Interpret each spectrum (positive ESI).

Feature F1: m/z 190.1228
56.0502;18.05[C3H6N+] 67.0549;1.89[C5H7+] 91.0548;13.26[C7H7+ (C5H9NO lost)] 99.0682;4.74
105.0702;1.64[C8H9+ (C4H7NO lost)] 107.9063;2.77 115.9700;1.55 129.0705;2.45[C10H9+ (C2H7NO lost)]
130.0655;2.94[C9H8N+ (C3H8O lost)] 138.9859;1.94 145.1015;5.80[C11H13+ (CH3NO lost)] 147.0813;1.33[C10H11O+ (C2H5N lost)]
162.1274;2.79[C11H16N+ (CO lost)] 166.9437;3.89 166.9811;2.85 167.0552;7.05
169.0351;3.80 173.0967;1.75[C12H13O+ (NH3 lost)] 190.1228;100.00[precursor]
The ion is C12H16NO+. RT = 2.9 min

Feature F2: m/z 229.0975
69.0342;21.36[C4H5O+] 70.0658;9.52[C4H8N+] 84.0448;6.66[C4H6NO+] 86.0604;5.57[C4H8NO+]
112.0393;5.50[C5H6NO2+] 118.0652;4.63[C8H8N+] 130.0502;34.01 142.0658;1.84
144.0445;2.07 144.0806;2.02 146.0596;5.08[C9H8NO+ (C4H5NO lost)] 156.0809;3.61[C11H10N+ (C2H3NO2 lost)]
159.0917;4.84[C10H11N2+ (C3H2O2 lost)] 181.0974;26.61 183.0545;1.97 183.0919;87.99[C12H11N2+ (CH2O2 lost)]
184.0756;2.50 186.0921;2.83 188.0701;2.68 201.0656;7.58[C11H9N2O2+ (C2H4 lost)]
201.1029;2.61 211.0862;2.22 211.1219;2.29 212.0711;15.99[C13H10NO2+ (NH3 lost)]
229.0966;100.00[precursor]
The ion is C13H13N2O2+. RT = 2.8 min

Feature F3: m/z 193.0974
68.0501;2.18[C4H6N+] 114.0553;8.11[C5H8NO2+ (C5H5N lost)] 137.1074;11.78[C8H13N2+ (C2O2 lost)] 165.1023;40.19[C9H13N2O+ (CO lost)]
193.0972;100.00[precursor]
The ion is C10H13N2O2+. RT = 3.0 min

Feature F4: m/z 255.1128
70.0659;2.07 80.9484;3.46 157.0141;2.32 195.0770;16.33
209.1286;4.57 210.0547;2.80 210.0918;3.23 219.2219;2.13
219.2464;5.85 237.1023;100.00[C15H13N2O+ (H2O lost)] 238.0863;27.95[C15H12NO2+ (NH3 lost)] 255.1130;20.20[precursor]
The ion is C15H15N2O2+. RT = 3.1 min.
Candidates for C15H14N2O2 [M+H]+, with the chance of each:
2-(3-aminopropyl)benzo[de]isoquinoline-1,3-dione, NCCCN1C(=O)c2cccc3cccc(c23)C1=O (7%)
3-[2-(1H-indol-3-yl)-2-oxoethylidene]piperidin-2-one, O=C1NCCCC1=CC(=O)c1c[nH]c2ccccc12 (6%)
other (87%)

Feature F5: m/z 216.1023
67.0547;3.95 70.0295;2.16 91.0549;20.17[C7H7+] 95.0497;9.15[C6H7O+]
98.0603;6.38[C5H8NO+] 99.0444;6.46[C5H7O2+] 105.0340;4.14[C7H5O+] 110.0606;3.78
117.0703;6.53[C9H9+ (C4H5NO2 lost)] 129.0700;5.09[C10H9+ (C3H5NO2 lost)] 131.0859;3.51 143.0855;5.14[C11H11+ (C2H3NO2 lost)]
145.1013;7.19[C11H13+ (C2HNO2 lost)] 151.9387;4.48 153.0704;8.15[C12H9+ (CH5NO2 lost)] 155.0857;100.00[C12H11+ (CH3NO2 lost)]
160.1127;3.30 161.0471;2.16 170.0966;8.22[C12H12N+ (CH2O2 lost)] 171.0804;6.17[C12H11O+ (CH3NO lost)]
180.0806;3.42 188.1072;16.94[C12H14NO+ (CO lost)] 188.1252;3.35 198.0915;38.35[C13H12NO+ (H2O lost)]
216.1019;48.66[precursor]
The ion is C13H14NO2+. RT = 2.7 min

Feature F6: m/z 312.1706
70.0658;3.21[C4H8N+] 91.0548;1.03[C7H7+] 108.0446;1.00[C6H6NO+] 113.0711;1.95[C5H9N2O+]
122.0965;1.18[C8H12N+] 137.1074;5.59[C8H13N2+] 144.0805;1.76[C10H10N+] 147.0443;1.23[C9H7O2+]
163.0393;1.98 169.0759;1.25[C11H9N2+] 170.0966;10.06[C12H12N+] 172.1120;1.26[C12H14N+]
176.0945;3.56[C10H12N2O+•] 177.1021;2.06[C10H13N2O+] 201.1392;1.01[C13H17N2+] 204.0898;6.41[C11H12N2O2+•]
211.1226;2.26[C14H15N2+] 213.1389;6.01[C14H17N2+ (C4H5NO2 lost)] 217.1332;1.56[C13H17N2O+ (C5H5NO lost)] 220.1080;2.49[C11H14N3O2+ (C7H8 lost)]
221.1160;14.31[C11H15N3O2+•] 229.1334;1.60[C14H17N2O+ (C4H5NO lost)] 239.1544;8.54[C16H19N2+ (C2H3NO2 lost)] 241.1337;3.80[C15H17N2O+ (C3H5NO lost)]
243.1129;2.31[C14H15N2O2+ (C4H7N lost)] 267.1491;11.19[C17H19N2O+ (CH3NO lost)] 284.1758;6.92[C17H22N3O+ (CO lost)] 312.1706;100.00[precursor]
The ion is C18H22N3O2+. RT = 3.0 min

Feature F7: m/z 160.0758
55.9351;1.04 72.9376;1.02 113.9641;2.29 115.0550;1.98[C9H7+ (CH3NO lost)]
117.0576;1.75 118.0654;31.25[C8H8N+ (C2H2O lost)] 131.9746;1.63 132.0444;6.21[C8H6NO+ (C2H4 lost)]
132.0810;15.08[C9H10N+ (CO lost)] 142.0653;6.08[C10H8N+ (H2O lost)] 160.0758;100.00[precursor]
The ion is C10H10NO+. RT = 2.7 min

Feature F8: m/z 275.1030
69.0342;11.94[C4H5O+] 84.0448;4.58[C4H6NO+] 86.0609;7.23[C4H8NO+] 91.0546;3.09
105.0338;2.40 112.0398;15.76[C5H6NO2+] 113.0713;2.68 116.0497;4.32[C8H6N+]
118.0653;3.73 130.0501;55.86[C5H8NO3+] 162.0555;5.84[C9H8NO2+] 172.0395;6.73[C10H6NO2+]
186.0919;3.33 189.0658;2.96 190.0500;5.65[C10H8NO3+ (C4H7NO lost)] 197.0708;3.23
201.0654;5.06[C11H9N2O2+ (C3H6O2 lost)] 211.1233;16.69 218.1572;2.67 218.1823;5.44
219.0767;3.88 229.0709;2.48 229.0974;100.00[C13H13N2O2+ (CH2O2 lost)] 229.1240;2.04
257.0907;30.86
Ion C14H15N2O4+, likely [M+H]+ of C14H14N2O4; structure open. RT = 2.8 min

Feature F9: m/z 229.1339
100.0762;6.96[C5H10NO+] 130.0653;100.00[C9H8N+ (C5H9NO lost)] 184.1123;2.78 212.1071;11.81[C14H14NO+ (NH3 lost)]
229.1337;22.58[precursor]
Ion C14H17N2O+, likely [M+H]+ of C14H16N2O; structure open. Class: Indoles and derivatives. RT = 2.9 min.
Candidates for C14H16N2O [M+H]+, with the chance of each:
1-(azetidin-1-yl)-3-(1H-indol-3-yl)propan-1-one, O=C(CCc1c[nH]c2ccccc12)N1CCC1 (9%)
N-cyclopropyl-3-(1H-indol-3-yl)propanamide, O=C(CCc1c[nH]c2ccccc12)NC1CC1 (8%)
other (83%)

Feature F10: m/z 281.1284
93.0705;2.47 105.0341;7.09[C7H5O+] 118.0654;9.13[C8H8N+] 121.0289;2.39
121.0651;39.58[C8H9O+] 144.0446;100.00[C9H6NO+] 159.0915;5.76[C10H11N2+] 160.0760;2.86
161.0711;3.72 266.9998;3.18 281.1291;14.10[precursor]
Ion C17H17N2O2+, likely [M+H]+ of C17H16N2O2; structure open. Class: Indoles and derivatives. RT = 2.8 min.
Candidates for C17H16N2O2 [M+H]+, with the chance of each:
N-[2-(4-hydroxyphenyl)ethyl]-1H-indole-2-carboxamide, O=C(NCCc1ccc(O)cc1)c1cc2ccccc2[nH]1 (42%)
N-[2-(4-hydroxyphenyl)ethyl]-1H-indole-3-carboxamide, O=C(NCCc1ccc(O)cc1)c1c[nH]c2ccccc12 (4%)
other (54%)

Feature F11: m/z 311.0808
65.0393;2.13[C5H5+] 68.0502;8.40[C4H6N+] 92.0500;17.59[C6H6N+] 93.0578;2.19
108.0448;51.56[C6H6NO+] 110.0604;2.17[C6H8NO+] 127.0504;3.76[C5H7N2O2+] 154.0613;5.72[C6H8N3O2+]
155.0690;7.48 156.0115;82.37[C6H6NO2S+] 156.0769;100.00[C6H10N3O2+] 173.0587;5.80
218.0232;13.42[C6H8N3O4S+ (C6H7N lost)] 230.0800;4.72 245.1034;22.07[C12H13N4O2+ (H2O2S lost)] 311.0808;66.65[precursor]
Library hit: Sulfadimethoxine; C12H14N4O4S; [M+H]+; COc1cc(NS(=O)(=O)c2ccc(N)cc2)nc(OC)n1. Alternative with the same formula: Sulfadoxine (COc1ncnc(NS(=O)(=O)c2ccc(N)cc2)c1OC). RT = 2.7 min

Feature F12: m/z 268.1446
84.0814;7.41[C5H10N+] 106.0654;2.11 123.0919;100.00[C7H11N2+] 135.0919;21.04[C8H11N2+]
136.0997;14.09[C8H12N2+•] 146.0602;21.20[C9H8NO+] 152.0340;2.62 240.1487;3.04
250.1331;5.47 268.1443;46.53[precursor]
Ion C16H18N3O+, likely [M+H]+ of C16H17N3O; structure open. RT = 2.6 min

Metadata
Species: Bacillus subtilis
Sample: treatment: sulfadimethoxine
Data set: ChemProp2-Xenobiotic Metabolism
Accession: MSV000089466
